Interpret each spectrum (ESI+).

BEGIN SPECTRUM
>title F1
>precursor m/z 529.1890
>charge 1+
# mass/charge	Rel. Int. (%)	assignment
529.1888	100	precursor
317.0836	22	C11H18NaO9+
234.0861	5	C11H15NaO4+•
205.0470	4	C9H10NaO4+
397.1472	3	C17H26NaO9+
235.0930	3	C11H16NaO4+
441.1376	1
409.1833	1	C19H30NaO8+
318.0860	1
140.0680	1
229.0674	1	C8H14NaO6+
169.0472	1	C6H10NaO4+
469.1311	1
173.0419	1
185.0417	1
245.0624	1
301.0890	1
END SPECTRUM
Likely formula C22H34O13 ([M+Na]+, ion C22H34NaO13+). Retention time: 2.4 min.

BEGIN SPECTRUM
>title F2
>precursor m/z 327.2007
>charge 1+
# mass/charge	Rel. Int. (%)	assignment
89.0596	100	C4H9O2+ (*CCOCCO)
133.0858	57	C6H13O3+ (*CCOCCOCCO)
177.1120	13	C8H17O4+ (*CCOCCOCCOCCO)
327.2044	6	precursor
283.1752	4
87.0440	3
107.0702	3
239.1485	2
309.1664	2
90.0629	2
134.0890	2
70.0651	1
221.1377	1
308.1543	1
73.0647	1
130.0856	1
END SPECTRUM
Best structure, with high confidence: heptaethylene glycol, OCCOCCOCCOCCOCCOCCOCCO (C14H30O8, [M+H]+). Likely class: Organooxygen compounds. Retention time: 2.4 min.
Ranked candidates for C14H30O8 [M+H]+: heptaethylene glycol, OCCOCCOCCOCCOCCOCCOCCO, p=98%; other, p=2%

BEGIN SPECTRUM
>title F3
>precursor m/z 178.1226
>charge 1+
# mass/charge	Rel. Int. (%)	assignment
178.1223	100	precursor
119.0490	41	C8H7O+
147.0438	29
133.1010	22	C10H13+
161.0595	16
58.0653	14	C3H8N+
119.0854	11	C9H11+
55.0181	9	C3H3O+
137.0597	9
91.0541	9	C7H7+
105.0699	7	C8H9+
161.0957	7	C11H13O+
133.0648	6	C9H9O+
155.9745	6
137.0960	5	C9H13O+
151.1114	5	C10H15O+
160.0749	4
151.0750	4
73.0284	4
109.0647	4	C7H9O+
88.0215	4
95.0854	4	C7H11+
151.0390	4
107.0855	3	C8H11+
135.0803	3	C9H11O+
95.0489	3	C6H7O+
93.0697	3	C7H9+
81.0699	3	C6H9+
123.0804	3	C8H11O+
121.0645	3	C8H9O+
69.0335	2	C4H5O+
109.1012	2	C8H13+
131.9746	2
121.1012	2	C9H13+
120.0523	2
137.9865	2
END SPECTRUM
Ion formula C11H16NO+; adduct and structure open. Retention time: 2.4 min.
Ranked candidates for C11H16NO [M]+: trimethyl(phenacyl)azanium, C[N+](C)(C)CC(=O)c1ccccc1, p=33%; other, p=67%

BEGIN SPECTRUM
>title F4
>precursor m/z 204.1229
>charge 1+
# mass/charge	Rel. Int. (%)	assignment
187.0963	100	C9H15O4+
123.0803	82	C8H11O+
139.9820	38
169.0857	37	C9H13O3+
141.0909	37	C8H13O2+
151.0753	23	C9H11O2+
81.0698	13	C6H9+
95.0854	11	C7H11+
188.0996	6
79.0541	5	C6H7+
162.9979	5
105.0698	5	C8H9+
60.0446	4
124.0836	4
145.1008	3
160.0566	2
101.0235	2
140.9822	2
116.9658	2
170.0893	2
107.0855	2
152.0785	2
142.0944	2
159.0799	2
163.1117	2
145.0646	2
147.0801	1
97.0648	1
69.0335	1
152.0591	1
163.0750	1
161.0960	1
125.0959	1
119.0854	1
159.1165	1
109.0645	1
END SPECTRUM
Likely formula C9H14O4 ([M+NH4]+, ion C9H18NO4+). Retention time: 2.5 min.

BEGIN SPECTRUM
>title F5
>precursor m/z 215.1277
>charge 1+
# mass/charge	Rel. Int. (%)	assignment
155.1065	100	C9H15O2+
197.1170	84	C11H17O3+
81.0698	76	C6H9+
179.1064	72	C11H15O2+
127.1115	68	C8H15O+
95.0854	49	C7H11+
151.1115	45	C10H15O+
71.0491	43	C4H7O+
109.0646	35	C7H9O+
133.1009	29	C10H13+
137.0959	26	C9H13O+
151.9375	19
109.1010	19	C8H13+
123.0802	17	C8H11O+
129.0547	17	C6H9O3+
99.0438	16	C5H7O2+
111.0803	16	C7H11O+
119.0854	15	C9H11+
107.0853	14	C8H11+
101.0596	14	C5H9O2+
95.0490	13	C6H7O+
127.0753	13	C7H11O2+
93.0699	13	C7H9+
139.0753	13	C8H11O2+
161.0959	12	C11H13O+
151.0751	12	C9H11O2+
179.0710	11
97.0647	10	C6H9O+
198.1488	10
67.0543	10	C5H7+
137.0596	9	C8H9O2+
123.1168	9	C9H15+
197.0437	8
141.0905	8	C8H13O2+
198.0006	8
181.0859	8	C10H13O3+
END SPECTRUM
Likely formula C11H18O4 ([M+H]+, ion C11H19O4+). Retention time: 2.5 min.

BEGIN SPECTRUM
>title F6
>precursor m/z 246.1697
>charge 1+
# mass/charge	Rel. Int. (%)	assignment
183.1013	100	C10H15O3+
124.0868	87
169.0860	63	C9H13O3+
204.9276	63
99.0439	60	C5H7O2+
123.0802	53	C8H11O+
211.1320	53	C12H19O3+
229.1046	49
165.0908	47	C10H13O2+
116.0702	45
183.0308	44
81.0698	43	C6H9+
95.0490	38	C6H7O+
153.0903	36	C9H13O2+
86.0962	32
187.0959	28	C9H15O4+
86.0599	27
211.0958	27
109.0645	26	C7H9O+
209.1169	26
151.0755	26	C9H11O2+
167.1068	26	C10H15O2+
60.0445	25
176.9721	25
193.1222	25	C12H17O2+
107.0853	24	C8H11+
151.1116	24	C10H15O+
95.0854	24	C7H11+
205.0833	22
119.0854	22	C9H11+
229.0650	22
222.9376	21
246.1686	21	precursor
189.0907	21
101.0595	21	C5H9O2+
98.0600	21
END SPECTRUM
Ion formula C12H24NO4+; adduct and structure open. Retention time: 2.5 min.

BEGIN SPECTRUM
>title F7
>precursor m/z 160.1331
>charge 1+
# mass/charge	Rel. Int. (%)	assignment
62.0602	100	C2H8NO+
138.0340	68
119.0854	40
71.0855	27	C5H11+
99.0803	23	C6H11O+
137.9867	17
143.1065	17	C8H15O2+
105.0698	17
113.9635	14
97.0647	11	C6H9O+
133.1010	11
131.9742	11
160.1326	10	precursor
95.0854	10	C7H11+
133.0645	8
141.0908	6
81.0698	5	C6H9+
142.1223	5	C8H16NO+
114.0912	5	C6H12NO+
69.0699	5	C5H9+
114.9712	4
120.0229	3
96.0888	3
123.0801	3
142.0950	3
55.0181	3
55.0544	3
91.0543	3
72.9370	3
98.0679	3
72.0443	3
143.0848	2
90.9476	2
143.0698	2
69.0337	2
125.0594	2
END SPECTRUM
Ion formula C8H18NO2+; adduct and structure open. Retention time: 2.5 min.

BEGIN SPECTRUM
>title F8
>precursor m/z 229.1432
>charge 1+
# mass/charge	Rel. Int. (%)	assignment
99.0440	100	C5H7O2+
193.1222	99	C12H17O2+
169.0858	80	C9H13O3+
125.0596	66	C7H9O2+
165.0909	59	C10H13O2+
95.0854	56	C7H11+
95.0490	53	C6H7O+
123.0804	48	C8H11O+
153.0908	45	C9H13O2+
183.1015	38	C10H15O3+
165.1273	37	C11H17O+
211.1322	36	C12H19O3+
81.0698	36	C6H9+
109.0647	32	C7H9O+
169.1220	32	C10H17O2+
71.0491	29	C4H7O+
151.1116	28	C10H15O+
175.1114	27	C12H15O+
211.0957	24
135.0802	24	C9H11O+
193.0858	23
147.1169	22	C11H15+
109.1010	22	C8H13+
151.0753	21	C9H11O2+
93.0698	20	C7H9+
172.1330	20
195.1016	19	C11H15O3+
107.0854	19	C8H11+
119.0855	19	C9H11+
183.1375	18	C11H19O2+
105.0698	18	C8H9+
137.0957	18	C9H13O+
133.1008	17	C10H13+
147.0805	16	C10H11O+
85.0647	15	C5H9O+
113.0596	15	C6H9O2+
END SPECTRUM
Likely formula C12H20O4 ([M+H]+, ion C12H21O4+). Retention time: 2.5 min.

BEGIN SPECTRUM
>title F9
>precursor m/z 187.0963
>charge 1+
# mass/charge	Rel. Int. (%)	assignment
123.0803	100	C8H11O+
95.0854	33	C7H11+
81.0698	28	C6H9+
141.0908	27	C8H13O2+
151.0752	26	C9H11O2+
169.0858	14	C9H13O3+
187.0961	13	precursor
79.0542	10	C6H7+
105.0698	9	C8H9+
88.0214	7
127.0752	5	C7H11O2+
124.0837	5
99.0803	5	C6H11O+
123.1164	4
97.0648	4
85.0647	4
107.0856	4
67.0543	3
71.0492	3
159.0801	3
109.0647	3
83.0854	3
125.0960	3
133.1012	3
85.0283	3
153.0909	3
144.0436	3
93.0699	2
109.1010	2
127.0388	2
131.0848	2
125.0599	2
55.0544	2
99.0439	2
154.0580	2
111.0800	2
END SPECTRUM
Ion formula C9H15O4+; adduct and structure open. Retention time: 2.6 min.

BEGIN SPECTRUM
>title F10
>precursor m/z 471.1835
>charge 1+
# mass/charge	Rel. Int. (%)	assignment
471.1831	100	precursor
234.0859	19	C11H15NaO4+•
259.0786	5	C9H16NaO7+
441.1719	5	C19H30NaO10+
323.1162	5
185.0417	4	C6H10NaO5+
425.1474	3
235.0919	3
113.0209	3	C3H6NaO3+
277.1047	2	C13H18NaO5+
201.0371	2	C6H10NaO6+
203.0523	2	C6H12NaO6+
440.1646	2	C19H29NaO10+•
219.0625	2	C10H12NaO4+
263.0951	2
305.1064	2
365.1242	1
95.0102	1	C3H4NaO2+
281.1041	1
140.0676	1
112.0129	1
98.9750	1
309.1310	1	C14H22NaO6+
177.0070	1
341.1266	1
396.1386	1
158.9962	1
116.9859	1
96.0180	1
157.0468	1
83.0103	1
189.0524	1
443.1581	1
426.1506	1
END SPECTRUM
Likely formula C20H32O11 ([M+Na]+, ion C20H32NaO11+). Retention time: 2.6 min.
Ranked candidates for C20H32O11 [M+Na]+: COc1cc(CCCO)cc(OC)c1OC(CO)COC1OC(CO)C(O)C(O)C1O (in silico), p=12%; COc1cc(OC(CO)COC2OC(CO)C(O)C(O)C2O)c(OC)cc1CCCO, p=10%; other, p=78%

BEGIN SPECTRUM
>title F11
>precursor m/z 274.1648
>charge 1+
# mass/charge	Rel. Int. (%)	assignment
160.0602	100	C6H10NO4+
114.0549	65
142.0497	59
274.1638	34	precursor
222.0826	22
158.9964	22
211.0619	21
147.1166	19	C11H15+
177.0068	18
95.0490	17	C6H7O+
137.0596	17	C8H9O2+
213.0766	16
239.1268	15	C13H19O4+
87.0439	14	C4H7O2+
202.0561	14
99.0440	14	C5H7O2+
233.0779	13
221.1168	13	C13H17O3+
95.0855	13	C7H11+
97.0648	13	C6H9O+
153.0912	13	C9H13O2+
109.0647	12	C7H9O+
211.1320	11	C12H19O3+
207.1381	11
133.0644	10	C9H9O+
98.9750	10
165.0908	10	C10H13O2+
151.0757	10
71.0489	10	C4H7O+
189.1268	9
125.0960	9	C8H13O+
139.0391	9	C7H7O3+
149.0959	9	C10H13O+
81.0699	9	C6H9+
183.1015	9	C10H15O3+
116.9860	8
END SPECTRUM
Ion formula C13H24NO5+; adduct and structure open. Retention time: 2.6 min.

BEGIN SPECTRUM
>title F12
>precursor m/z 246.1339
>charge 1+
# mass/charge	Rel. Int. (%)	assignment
246.1341	100	precursor
183.1014	42	C10H15O3+
229.1057	40
169.0858	39	C9H13O3+
116.0705	29
211.1321	19
124.0868	19
165.0907	19	C10H13O2+
99.0440	17	C5H7O2+
211.0959	15	C11H15O4+
123.0803	13	C8H11O+
204.9276	13
153.0909	12	C9H13O2+
81.0698	11	C6H9+
98.0599	11
125.0596	10	C7H9O2+
95.0853	9	C7H11+
193.1225	9
167.1065	9	C10H15O2+
93.0698	9	C7H9+
109.0648	9	C7H9O+
141.0911	9	C8H13O2+
209.1172	8
125.0960	8	C8H13O+
186.1484	8
193.0859	8	C11H13O3+
176.9712	8
147.0805	7	C10H11O+
121.0646	7	C8H9O+
135.0803	7	C9H11O+
119.0856	7	C9H11+
111.0802	7	C7H11O+
205.0832	7
95.0490	6	C6H7O+
107.0854	6	C8H11+
129.0540	6	C6H9O3+
END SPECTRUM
Ion formula C11H20NO5+; adduct and structure open. Retention time: 2.6 min.

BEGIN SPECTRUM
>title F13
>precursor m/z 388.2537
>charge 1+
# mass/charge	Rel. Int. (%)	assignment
89.0595	100	C4H9O2+ (*CCOCCO)
133.0857	63	C6H13O3+ (*CCOCCOCCO)
371.2267	34	C16H35O9+
177.1119	22	C8H17O4+ (*CCOCCOCCOCCO)
87.0439	4
372.2302	3
327.2008	3
283.1746	3
90.0629	3
107.0702	3
134.0891	3
208.1412	3
221.1382	2
207.1378	2
95.0853	2
149.0958	2
239.1491	2
131.0702	2
123.0803	1
209.1541	1
123.0439	1
178.1156	1
END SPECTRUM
Best structure, with high confidence: Octaethylene glycol, OCCOCCOCCOCCOCCOCCOCCOCCO (C16H34O9, [M+NH4]+). Retention time: 2.6 min.
Ranked candidates for C16H34O9 [M+NH4]+: Octaethylene glycol, OCCOCCOCCOCCOCCOCCOCCOCCO, p=90%; other, p=10%

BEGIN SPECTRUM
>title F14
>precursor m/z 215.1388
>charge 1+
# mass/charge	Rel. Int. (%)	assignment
215.1399	100	precursor
155.1064	82	C9H15O2+
95.0854	33	C7H11+
61.0392	25
197.1168	25
179.1064	22
154.1224	21	C9H16NO+
81.0698	20	C6H9+
127.1116	19	C8H15O+
151.1115	16
71.0491	14	C4H7O+
85.0395	11	C3H5N2O+
109.1010	11	C8H13+
137.0959	9	C9H13O+
133.1010	8
109.0646	7	C7H9O+
99.0440	7	C5H7O2+
111.0802	6	C7H11O+
168.1382	6
71.0128	6	C3H3O2+
101.0596	6	C5H9O2+
67.0542	5	C5H7+
151.9373	5
93.0698	5	C7H9+
123.0803	5	C8H11O+
129.0544	5	C6H9O3+
119.0854	4	C9H11+
69.0692	4	C5H9+
95.0490	4	C6H7O+
156.1103	4
139.0752	4	C8H11O2+
107.0852	4	C8H11+
83.0854	4	C6H11+
97.0648	4	C6H9O+
127.0750	3	C7H11O2+
126.1276	3	C8H16N+
END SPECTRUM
Likely formula C10H18N2O3 ([M+H]+, ion C10H19N2O3+). Retention time: 2.6 min.
Ranked candidates for C10H18N2O3 [M+H]+: Dethiobiotin, CC1NC(=O)NC1CCCCCC(=O)O, p=32%; other, p=68%

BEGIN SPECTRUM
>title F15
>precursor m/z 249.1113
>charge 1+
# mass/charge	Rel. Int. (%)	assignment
249.1112	100	precursor
159.0801	14	C11H11O+
187.0752	13	C12H11O2+
189.0909	9	C12H13O2+
231.1007	7	C14H15O3+
204.0780	7	C12H12O3+•
161.0956	7	C11H13O+
131.0854	6	C10H11+
171.0488	5
231.1373	4
189.1269	4
105.0698	4	C8H9+
95.0855	4	C7H11+
228.0642	4
191.1066	4	C12H15O2+
129.0697	3	C10H9+
109.0647	3	C7H9O+
171.0797	3	C12H11O+
99.0441	3	C5H7O2+
157.0644	3	C11H9O+
209.0785	3
149.0962	3	C10H13O+
121.0646	3	C8H9O+
173.0956	3	C12H13O+
143.0849	3	C11H11+
123.0803	3	C8H11O+
221.1164	3	C13H17O3+
135.0802	3	C9H11O+
207.1375	3
145.1010	3	C11H13+
95.0490	3	C6H7O+
107.0854	2	C8H11+
216.0784	2	C13H12O3+•
199.0762	2
133.1011	2	C10H13+
145.0647	2	C10H9O+
END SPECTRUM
Ion formula C14H17O4+; adduct and structure open. Retention time: 2.6 min.

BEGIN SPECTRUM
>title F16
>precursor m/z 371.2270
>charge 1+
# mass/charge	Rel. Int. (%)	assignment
89.0596	100	C4H9O2+ (*CCOCCO)
133.0858	54	C6H13O3+ (*CCOCCOCCO)
177.1120	14	C8H17O4+ (*CCOCCOCCOCCO)
87.0440	5	C4H7O2+
107.0702	4
327.2017	3
73.0283	2
90.0628	2
130.0860	2
134.0889	2
283.1752	2
123.0439	2
73.0648	2
353.1932	1
99.0439	1
219.0653	1
221.1377	1
353.1536	1
137.0595	1
239.1492	1
217.0861	1
END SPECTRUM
Best structure, with high confidence: Octaethylene glycol, OCCOCCOCCOCCOCCOCCOCCOCCO (C16H34O9, [M+H]+). Retention time: 2.6 min.
Ranked candidates for C16H34O9 [M+H]+: Octaethylene glycol, OCCOCCOCCOCCOCCOCCOCCOCCO, p=92%; other, p=8%

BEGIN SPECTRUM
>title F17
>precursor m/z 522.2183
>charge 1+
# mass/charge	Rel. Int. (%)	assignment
127.0388	100	C6H7O3+
103.0388	71	C4H7O3+
145.0494	67	C6H9O4+
85.0283	52	C4H5O2+
181.0856	42	C10H13O3+
163.0598	39	C6H11O5+
199.0963	33	C10H15O4+
97.0284	19	C5H5O2+
99.0440	14	C5H7O2+
109.0284	13	C6H5O2+
223.0961	13	C12H15O4+
289.1094	12
307.1193	12
265.1071	12	C14H17O5+
209.0808	9	C11H13O4+
187.0601	8	C8H11O5+
247.0971	8	C14H15O4+
271.0806	6	C12H15O7+
261.1118	5	C15H17O4+
169.0499	3
128.0425	3
81.0335	3
205.0699	3
181.0497	3
69.0335	3
73.0284	2
167.0699	2
219.1017	2
257.0814	2
187.0752	2
182.0896	1
211.0960	1
121.0642	1
108.0442	1
104.0420	1
195.1022	1
END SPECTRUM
Likely formula C22H32O13 ([M+NH4]+, ion C22H36NO13+). Retention time: 2.7 min.

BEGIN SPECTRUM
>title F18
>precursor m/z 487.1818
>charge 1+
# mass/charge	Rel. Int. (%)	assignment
209.0805	100	C11H13O4+
127.0388	72	C6H7O3+
181.0856	57	C10H13O3+
289.1067	47	C16H17O5+
145.0492	45	C6H9O4+
265.1068	42	C14H17O5+
85.0283	41	C4H5O2+
247.0966	37	C14H15O4+
307.1173	36	C16H19O6+
103.0388	34	C4H7O3+
261.1118	31	C15H17O4+
223.0962	31	C12H15O4+
140.0680	20
211.0961	17	C11H15O4+
109.0283	16	C6H5O2+
81.0335	16	C5H5O+
325.1279	15	C16H21O7+
187.0753	15	C12H11O2+
193.0855	14	C11H13O3+
195.1014	13	C11H15O3+
219.1012	13	C13H15O3+
179.0706	12	C10H11O3+
137.0595	12	C8H9O2+
235.0964	10	C13H15O4+
191.0704	10	C11H11O3+
335.0954	10
99.0438	10	C5H7O2+
123.0440	9	C7H7O2+
290.1106	9
229.0857	8	C14H13O3+
97.0284	8	C5H5O2+
447.0731	7
147.0438	7	C9H7O2+
205.0859	7	C12H13O3+
167.0704	7	C9H11O3+
187.0598	7	C8H11O5+
END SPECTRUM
Ion formula C22H31O12+; adduct and structure open. Retention time: 2.7 min.

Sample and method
Source given for the study: built environment
Instrument: Q Exactive
Study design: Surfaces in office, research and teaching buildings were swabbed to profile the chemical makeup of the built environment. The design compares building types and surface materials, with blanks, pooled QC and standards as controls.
Material: metal surface swab
Surface location: elevator_callButton
Method: C18 positive ESI Q Exactive Plus
Setting: teaching building
Extract: 50% ethanol
Project: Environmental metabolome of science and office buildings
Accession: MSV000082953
